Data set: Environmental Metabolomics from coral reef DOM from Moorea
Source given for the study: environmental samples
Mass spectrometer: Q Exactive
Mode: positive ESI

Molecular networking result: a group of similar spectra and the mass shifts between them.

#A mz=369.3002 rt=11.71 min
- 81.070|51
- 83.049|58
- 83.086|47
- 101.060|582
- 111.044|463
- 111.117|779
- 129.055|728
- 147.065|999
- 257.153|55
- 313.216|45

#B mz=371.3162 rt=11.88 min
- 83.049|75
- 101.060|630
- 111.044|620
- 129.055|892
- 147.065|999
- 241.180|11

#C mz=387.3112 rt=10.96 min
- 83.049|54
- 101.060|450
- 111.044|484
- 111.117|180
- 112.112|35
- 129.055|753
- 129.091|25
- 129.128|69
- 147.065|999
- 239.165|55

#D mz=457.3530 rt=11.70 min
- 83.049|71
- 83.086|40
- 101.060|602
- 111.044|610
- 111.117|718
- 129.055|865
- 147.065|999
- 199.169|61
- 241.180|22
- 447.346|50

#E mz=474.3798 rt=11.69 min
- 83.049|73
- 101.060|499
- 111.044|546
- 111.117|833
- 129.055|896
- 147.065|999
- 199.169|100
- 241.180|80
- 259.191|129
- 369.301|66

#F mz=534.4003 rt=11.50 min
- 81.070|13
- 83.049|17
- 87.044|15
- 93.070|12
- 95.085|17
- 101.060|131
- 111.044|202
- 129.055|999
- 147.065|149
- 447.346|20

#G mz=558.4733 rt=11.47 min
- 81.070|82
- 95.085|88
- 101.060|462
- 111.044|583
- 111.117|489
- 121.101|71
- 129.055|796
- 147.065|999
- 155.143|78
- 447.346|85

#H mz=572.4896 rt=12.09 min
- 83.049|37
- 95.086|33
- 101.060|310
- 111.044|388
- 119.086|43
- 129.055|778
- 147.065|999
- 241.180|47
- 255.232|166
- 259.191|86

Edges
C - B: 15.995 (+O)
H - B: 201.173 (+C11H23NO2)
F - B: 163.084 (+C6H13NO4)
D - B: 86.037 (+C4H6O2)
E - B: 103.064 (+C4H9NO2)
C - A: 18.011 (+H2O)
G - C: 171.162 (+C10H21NO)

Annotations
B: Level 3: C22H42O4 | [M+H]+ | Di(2-ethylhexyl) adipate or isomer | C(=O)(CCCCC(=O)OCC(CC)CCCC)OCC(CC)CCCC
C: Ion C22H43O5+, likely [M+H]+ of C22H42O5; structure open.
H: Ion C33H66NO6+, likely [M+NH4]+ of C33H62O6; structure open. Estimated probability 0.94.
F: Fragment formulas: 129.055 C6H9O3+, 111.044 C6H7O2+. Tentative composition C28H56NO8+. Estimated probability 0.64.
D: Ion C26H49O6+, likely [M+H]+ of C26H48O6; structure open.
E: Tentative composition C26H52NO6+.
A: Ion C22H41O4+, likely [M+H]+ of C22H40O4; structure open.
G: Tentative composition C32H64NO6+.
